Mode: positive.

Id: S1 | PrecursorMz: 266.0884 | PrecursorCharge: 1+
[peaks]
(266.0883 1000) "C10H12N5O4+ precursor"
(249.1236 48)
(248.1646 66)
(248.1281 132)
(248.1099 33)
(248.0918 128)
(234.1124 39)
(234.0622 152) "C9H8N5O3+ (CH4O lost)"
(234.0217 32)
(230.1002 28)
(230.0811 53)
(222.1122 26)
(221.1283 43)
(220.1330 41)
(220.0969 54)
(220.0829 315) "C9H10N5O2+ (CH2O2 lost)"
(216.0655 37)
(206.1176 31)
(206.0814 28)
(203.0861 33)
(202.0777 241)
(192.0516 171) "C7H6N5O2+ (C3H6O2 lost)"
(188.0567 647) "C8H6N5O+ (C2H6O3 lost)"
(164.1434 42)
(136.0618 324) "C5H6N5+"
(129.1023 46)
(127.0389 43) "C6H7O3+"
(86.0964 106)
(84.0808 48)
(84.0444 38) "C4H6NO+"
(72.0808 58)
(70.0651 37) "C4H8N+"
Annotation: Likely formula C10H11N5O4 ([M+H]+, ion C10H12N5O4+). Class: Carboxylic acids and derivatives. It comes off at 116 s.
Possible structures for C10H11N5O4 [M+H]+ (probability): COC(=O)CC(Nc1ncnc2nc[nH]c12)C(=O)O (in silico) 10%; 2-(7H-purin-6-ylamino)pentanedioic acid, O=C(O)CCC(Nc1ncnc2nc[nH]c12)C(=O)O 4%; other 86%

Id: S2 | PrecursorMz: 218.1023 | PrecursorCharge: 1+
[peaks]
(218.1023 946) "C9H16NO5+ precursor"
(202.0777 289)
(200.0917 214) "C9H14NO4+ (H2O lost)"
(194.9434 278)
(190.0863 83)
(186.0760 79) "C8H12NO4+ (CH4O lost)"
(182.0811 177) "C9H12NO3+ (2 H2O lost)"
(176.0918 108) "C7H14NO4+ (C2H2O lost)"
(172.1332 138)
(168.0655 99) "C8H10NO3+ (CH6O2 lost)"
(158.0812 306) "C7H12NO3+ (C2H4O2 lost)"
(144.0655 131) "C6H10NO3+ (C3H6O2 lost)"
(141.0546 109) "C7H9O3+ (C2H7NO2 lost)"
(140.0706 235) "C7H10NO2+ (C2H6O3 lost)"
(138.0549 210) "C7H8NO2+ (C2H8O3 lost)"
(129.0546 114) "C6H9O3+ (C3H7NO2 lost)"
(128.0706 99) "C6H10NO2+ (C3H6O3 lost)"
(127.0389 117) "C6H7O3+ (C3H9NO2 lost)"
(126.0549 1000) "C6H8NO2+ (C3H8O3 lost)"
(120.0807 88) "C8H10N+ (CH6O5 lost)"
(118.0498 277) "C4H8NO3+"
(113.0596 118) "C6H9O2+"
(111.0440 335) "C6H7O2+"
(110.0600 77) "C6H8NO+"
(101.0597 97) "C5H9O2+"
(98.0600 239) "C5H8NO+"
(90.0549 164) "C3H8NO2+"
(86.0600 125) "C4H8NO+"
(85.0284 80) "C4H5O2+"
(84.0807 94) "C5H10N+"
(84.0444 638) "C4H6NO+"
(83.0491 266) "C5H7O+"
(75.0441 87) "C3H7O2+"
(74.0600 188) "C3H8NO+"
(69.0335 233) "C4H5O+"
(60.0444 349) "C2H6NO+"
Annotation: Composition C9H16NO5+; not identified further. It comes off at 117 s.

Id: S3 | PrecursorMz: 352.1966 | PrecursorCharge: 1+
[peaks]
(352.1969 315) "C15H30NO8+ precursor"
(335.1236 76)
(334.1399 42)
(320.1704 111) "C14H26NO7+ (CH4O lost)"
(202.0777 106)
(174.1125 263) "C8H16NO3+"
(160.0968 155) "C7H14NO3+"
(142.0863 116) "C7H12NO2+"
(132.1019 94) "C6H14NO2+"
(130.0862 57) "C6H12NO2+"
(118.0862 1000) "C5H12NO2+"
(116.0705 61) "C5H10NO2+"
(112.0757 103) "C6H10NO+"
(100.0756 43) "C5H10NO+"
(98.0600 164) "C5H8NO+"
(88.0757 104) "C4H10NO+"
(84.0808 49) "C5H10N+"
(84.0444 46) "C4H6NO+"
(74.0601 621) "C3H8NO+"
(70.0651 43) "C4H8N+"
Annotation: Likely formula C15H29NO8 ([M+H]+, ion C15H30NO8+). It comes off at 118 s.

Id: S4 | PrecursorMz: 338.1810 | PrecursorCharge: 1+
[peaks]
(338.1812 550) "C14H28NO8+ precursor"
(321.1443 66)
(321.1075 124)
(320.1492 79)
(320.1239 82)
(320.1129 128)
(306.1548 1000) "C13H24NO7+ (CH4O lost)"
(288.1443 162) "C13H22NO6+ (CH6O2 lost)"
(274.1284 71) "C12H20NO6+ (C2H8O2 lost)"
(204.1230 129) "C9H18NO4+"
(202.0777 89)
(172.0968 69) "C8H14NO3+"
(160.0968 496) "C7H14NO3+"
(148.0968 66) "C6H14NO3+"
(146.0812 224) "C6H12NO3+"
(142.0862 206) "C7H12NO2+"
(130.0862 934) "C6H12NO2+"
(128.0705 81) "C6H10NO2+"
(118.0862 64) "C5H12NO2+"
(116.0706 99) "C5H10NO2+"
(114.0913 130) "C6H12NO+"
(104.0706 95) "C4H10NO2+"
(101.0597 178) "C5H9O2+"
(100.0756 65) "C5H10NO+"
(98.0600 307) "C5H8NO+"
(95.0491 57) "C6H7O+"
(88.0757 97) "C4H10NO+"
(88.0394 63) "C3H6NO2+"
(87.0441 321) "C4H7O2+"
(86.0964 93) "C5H12N+"
(85.0284 122) "C4H5O2+"
(84.0444 180) "C4H6NO+"
(74.0601 260) "C3H8NO+"
(72.0444 78) "C3H6NO+"
(70.0651 75) "C4H8N+"
(60.0444 139) "C2H6NO+"
Annotation: Likely formula C14H27NO8 ([M+H]+, ion C14H28NO8+). Class: Organooxygen compounds. It comes off at 120 s.

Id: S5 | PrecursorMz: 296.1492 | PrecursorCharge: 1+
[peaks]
(296.1495 1000) "C15H22NO5+ precursor"
(279.1340 53)
(279.0978 66)
(278.1755 48)
(278.1389 93) "C15H20NO4+ (H2O lost)"
(278.1213 39)
(278.1025 141)
(260.0920 38)
(251.1393 36)
(251.1029 47)
(250.1075 56) "C13H16NO4+ (C2H6O lost)"
(236.1282 44) "C13H18NO3+ (C2H4O2 lost)"
(236.0918 46) "C12H14NO4+ (C3H8O lost)"
(232.0968 43) "C13H14NO3+ (C2H8O2 lost)"
(219.0862 57)
(202.0777 98)
(193.0431 55)
(190.0863 37) "C11H12NO2+"
(187.0601 176) "C8H11O5+"
(180.0880 45)
(136.0757 56) "C8H10NO+"
(127.0389 169) "C6H7O3+"
(117.0546 87) "C5H9O3+"
(111.0440 48) "C6H7O2+"
(109.0284 38) "C6H5O2+"
(103.0389 136) "C4H7O3+"
(99.0440 40) "C5H7O2+"
(97.0284 164) "C5H5O2+"
(88.0393 73) "C3H6NO2+"
(86.0964 60) "C5H12N+"
(85.0284 52) "C4H5O2+"
(84.0808 44) "C5H10N+"
(84.0444 39) "C4H6NO+"
(83.0491 39) "C5H7O+"
(60.0444 53) "C2H6NO+"
(59.0492 46) "C3H7O+"
Annotation: Composition C15H22NO5+; not identified further. It comes off at 121 s.

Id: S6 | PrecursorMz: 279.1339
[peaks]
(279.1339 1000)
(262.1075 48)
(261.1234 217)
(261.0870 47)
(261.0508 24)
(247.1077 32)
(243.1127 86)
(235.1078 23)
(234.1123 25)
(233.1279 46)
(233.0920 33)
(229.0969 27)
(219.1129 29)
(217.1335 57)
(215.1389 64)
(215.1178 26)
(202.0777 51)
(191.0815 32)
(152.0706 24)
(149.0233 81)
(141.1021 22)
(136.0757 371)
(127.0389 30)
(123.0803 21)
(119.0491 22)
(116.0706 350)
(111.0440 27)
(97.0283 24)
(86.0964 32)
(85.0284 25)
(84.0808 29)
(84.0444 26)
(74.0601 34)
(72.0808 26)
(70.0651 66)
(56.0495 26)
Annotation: Not annotated. It comes off at 122 s.

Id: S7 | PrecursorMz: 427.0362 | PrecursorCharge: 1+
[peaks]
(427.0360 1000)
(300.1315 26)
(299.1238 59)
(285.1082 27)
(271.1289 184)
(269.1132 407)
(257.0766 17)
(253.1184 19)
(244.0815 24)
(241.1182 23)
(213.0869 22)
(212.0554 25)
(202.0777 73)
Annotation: Unassigned. It comes off at 124 s.

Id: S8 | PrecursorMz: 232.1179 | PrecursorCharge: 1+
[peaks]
(232.1178 308) "C10H18NO5+ precursor"
(215.0451 79)
(214.1075 150) "C10H16NO4+ (H2O lost)"
(202.0777 197)
(200.0918 74) "C9H14NO4+ (CH4O lost)"
(182.0811 185) "C9H12NO3+ (CH6O2 lost)"
(173.0808 94) "C8H13O4+ (C2H5NO lost)"
(172.0969 100) "C8H14NO3+ (C2H4O2 lost)"
(170.0812 77) "C8H12NO3+ (C2H6O2 lost)"
(168.0656 72) "C8H10NO3+ (C2H8O2 lost)"
(158.0812 92) "C7H12NO3+ (C3H6O2 lost)"
(155.0703 155) "C8H11O3+ (C2H7NO2 lost)"
(152.0706 200) "C8H10NO2+ (C2H8O3 lost)"
(150.0549 76) "C8H8NO2+ (C2H10O3 lost)"
(141.0546 80) "C7H9O3+ (C3H9NO2 lost)"
(140.0706 479) "C7H10NO2+ (C3H8O3 lost)"
(138.0549 356) "C7H8NO2+ (C3H10O3 lost)"
(128.0706 84) "C6H10NO2+"
(126.0549 933) "C6H8NO2+"
(112.0756 110) "C6H10NO+"
(111.0440 188) "C6H7O2+"
(108.0443 68) "C6H6NO+"
(99.0440 329) "C5H7O2+"
(98.0600 206) "C5H8NO+"
(96.0444 94) "C5H6NO+"
(95.0491 79) "C6H7O+"
(89.0597 352) "C4H9O2+"
(87.0998 149)
(87.0441 98) "C4H7O2+"
(86.0964 252) "C5H12N+"
(85.0284 1000) "C4H5O2+"
(84.0444 792) "C4H6NO+"
(83.0491 119) "C5H7O+"
(75.0441 75) "C3H7O2+"
(71.0492 103) "C4H7O+"
(59.0492 277) "C3H7O+"
Annotation: Composition C10H18NO5+; not identified further. It comes off at 127 s.

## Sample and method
Source given for the study: environmental samples
Sample: material: algae extract 15% in marine DOM; extract: PPL solid-phase extraction; method: laboratory 19
Study: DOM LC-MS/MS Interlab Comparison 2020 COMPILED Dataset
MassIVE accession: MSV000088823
